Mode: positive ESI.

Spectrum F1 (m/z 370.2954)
+++ (over 20%): m/z 370.2948 [C21H40NO4+ (precursor)] / 85.0284 [C4H5O2+]
++ (5 to 20%): m/z 311.2212 [C18H31O4+ (loss of C3H9N)] / 227.2003 [C14H27O2+ (loss of C7H13NO2)] / 209.1897 [C14H25O+ (loss of C7H15NO3)]
+ (up to 5%): m/z 144.1017
Assignment: Lipid: CAR 14:1 (C21H39NO4, [M+H]+). It comes off at 4.6 min.

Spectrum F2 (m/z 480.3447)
+++ (over 20%): m/z 480.3443 [C24H51NO6P+ (precursor)] / 104.1069 [C5H14NO+]
++ (5 to 20%): m/z 184.0731 / 124.9997 [C2H6O4P+] / 86.0964 [C5H12N+]
Assignment: The ion is C24H51NO6P+. Likely class: Glycerophospholipids. It comes off at 4.7 min.

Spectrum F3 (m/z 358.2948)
+++ (over 20%): m/z 358.2949 [C20H40NO4+ (precursor)] / 85.0284 [C4H5O2+]
++ (5 to 20%): m/z 299.2214 [C17H31O4+ (loss of C3H9N)] / 197.1898 [C13H25O+ (loss of C7H15NO3)]
Assignment: acylcarnitine; CAR 13:0; C20H39NO4; [M+H]+. It comes off at 4.4 min.

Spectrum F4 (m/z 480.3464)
+++ (over 20%): m/z 480.3442 [C24H51NO6P+ (precursor)] / 104.1068 [C5H14NO+]
++ (5 to 20%): m/z 325.2733 [C20H37O3+ (loss of C4H14NO3P)] / 184.0731 / 124.9997 [C2H6O4P+] / 86.0964 [C5H12N+]
Assignment: The ion is C24H51NO6P+. Likely class: Glycerophospholipids. It comes off at 4.7 min.

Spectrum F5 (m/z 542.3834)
+++ (over 20%): m/z 542.3827 [C26H57NO8P+ (precursor)] / 184.0731 / 104.1069 [C5H14NO+]
++ (5 to 20%): m/z 86.0964 [C5H12N+]
+ (up to 5%): m/z 124.9996
Assignment: The ion is C26H57NO8P+. Likely class: Glycerophospholipids. It comes off at 4.8 min.

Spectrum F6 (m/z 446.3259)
+++ (over 20%): m/z 446.3260 [C27H44NO4+ (precursor)] / 243.2105 [C18H27+]
++ (5 to 20%): m/z 187.1479 [C14H19+] / 173.1323 [C13H17+] / 161.1324 [C12H17+] / 159.1167 [C12H15+] / 133.1010 [C10H13+] / 119.0855 [C9H11+] / 109.1011 [C8H13+] / 95.0855 [C7H11+]
+ (up to 5%): m/z 201.1635 [C15H21+] / 184.0733 / 175.1481 [C13H19+] / 149.1324 [C11H17+] / 147.1166 [C11H15+] / 145.1010 [C11H13+] / 144.1018 [C7H14NO2+] / 135.1165 [C10H15+] / 131.0854 [C10H11+] / 123.1166 [C9H15+] / 121.1010 [C9H13+] / 107.0855 [C8H11+] / 105.0698 [C8H9+] / 93.0698 [C7H9+] / 85.0284 [C4H5O2+] / 83.0856 / 81.0700 [C6H9+]
Assignment: The ion is C27H44NO4+. It comes off at 4.9 min.

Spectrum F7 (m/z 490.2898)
+++ (over 20%): m/z 490.2895 [C22H46NNaO7P+ (precursor)] / 431.2163 [C19H37NaO7P+ (loss of C3H9N)] / 146.9815 [C2H5NaO4P+] / 104.1068 [C5H14NO+]
++ (5 to 20%): m/z 285.2420 [C17H33O3+] / 86.0964 [C5H12N+]
+ (up to 5%): m/z 89.0596
Assignment: [M+Na]+ of LPC 14:0, C22H46NO7P; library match, given at the level the spectrum supports. (lysophosphatidylcholine). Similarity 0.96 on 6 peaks. It comes off at 4.4 min.

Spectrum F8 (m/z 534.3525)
+++ (over 20%): m/z 475.2790 [C22H45NaO7P+ (loss of C3H9N)] / 104.1068 [C5H14NO+]
++ (5 to 20%): m/z 534.3524 [C25H54NNaO7P+ (precursor)] / 431.2528 [C20H41NaO6P+ (loss of C5H13NO)] / 86.0964 [C5H12N+]
+ (up to 5%): m/z 146.9815
Assignment: Likely formula C25H54NO7P ([M+Na]+, ion C25H54NNaO7P+). Likely class: Glycerophospholipids. It comes off at 4.8 min.
Chance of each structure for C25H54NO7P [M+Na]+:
1-O-(2-methoxyhexadecyl)-glycerol-3-phosphocholine, CCCCCCCCCCCCCCC(COCC(O)COP(=O)([O-])OCC[N+](C)(C)C)OC 0.30
CCCCCCCCCCCCCCCC(C)(O)OCC(O)COP(=O)([O-])OCC[N+](C)(C)C 0.06
CCCCCCCCCCCCCCC(O)COCC(COP(=O)([O-])OCC[N+](C)(C)C)OC 0.06
none of these 0.58

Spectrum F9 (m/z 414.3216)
+++ (over 20%): m/z 414.3210 [C23H44NO5+ (precursor)] / 85.0284 [C4H5O2+]
++ (5 to 20%): m/z 109.1011 [C8H13+] / 103.0388 [C4H7O3+] / 95.0854 [C7H11+] / 81.0699 [C6H9+]
+ (up to 5%): m/z 355.2479 [C20H35O5+ (loss of C3H9N)] / 235.2056 [C16H27O+ (loss of C7H17NO4)] / 225.2211 [C15H29O+ (loss of C8H15NO4)] / 217.1948 [C16H25+ (loss of C7H19NO5)] / 211.2056 / 207.2106 [C15H27+] / 151.1479 / 144.1017 [C7H14NO2+] / 137.1323 [C10H17+] / 123.1166 [C9H15+] / 118.0861 / 111.1166 [C8H15+] / 97.1011 [C7H13+] / 83.0856 [C6H11+]
Assignment: [M+H]+ of CAR 16:1;O, C23H43NO5 (rule-based lipid annotation). It comes off at 4.5 min.

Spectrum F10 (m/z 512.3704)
+++ (over 20%): m/z 512.3702 [C25H55NO7P+ (precursor)] / 104.1069 [C5H14NO+]
++ (5 to 20%): m/z 184.0731 / 124.9997 [C2H6O4P+] / 86.0964 [C5H12N+]
Assignment: The ion is C25H55NO7P+. Likely class: Glycerophospholipids. It comes off at 4.9 min.

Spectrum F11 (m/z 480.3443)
+++ (over 20%): m/z 480.3444 [C24H51NO6P+ (precursor)] / 104.1068 [C5H14NO+]
++ (5 to 20%): m/z 184.0731 / 124.9997 [C2H6O4P+] / 86.0964 [C5H12N+]
Assignment: The ion is C24H51NO6P+. Likely class: Glycerophospholipids. It comes off at 4.8 min.

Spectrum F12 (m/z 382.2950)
+++ (over 20%): m/z 382.2949 [C22H40NO4+ (precursor)] / 95.0854 [C7H11+] / 85.0284 [C4H5O2+] / 81.0699 [C6H9+]
++ (5 to 20%): m/z 203.1792 [C15H23+ (loss of C7H17NO4)] / 179.1792 [C13H23+] / 157.0494 [C7H9O4+] / 144.1017 [C7H14NO2+] / 123.1166 [C9H15+] / 109.1011 [C8H13+]
+ (up to 5%): m/z 323.2213 [C19H31O4+ (loss of C3H9N)] / 221.1898 [C15H25O+ (loss of C7H15NO3)] / 147.1166 / 137.1323 [C10H17+] / 133.1010 / 111.1166 / 97.1011 [C7H13+] / 83.0856 [C6H11+] / 79.0544 [C6H7+]
Assignment: Lipid: CAR 15:2 (C22H39NO4, [M+H]+). It comes off at 4.5 min.

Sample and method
Source: Tunicata
Acquired on: 6545 Q-TOF LC/MS
Preparation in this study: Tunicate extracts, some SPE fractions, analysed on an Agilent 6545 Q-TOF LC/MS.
Method: Agilent 6545 Q-TOF LC/MS
Material: tunicate
Data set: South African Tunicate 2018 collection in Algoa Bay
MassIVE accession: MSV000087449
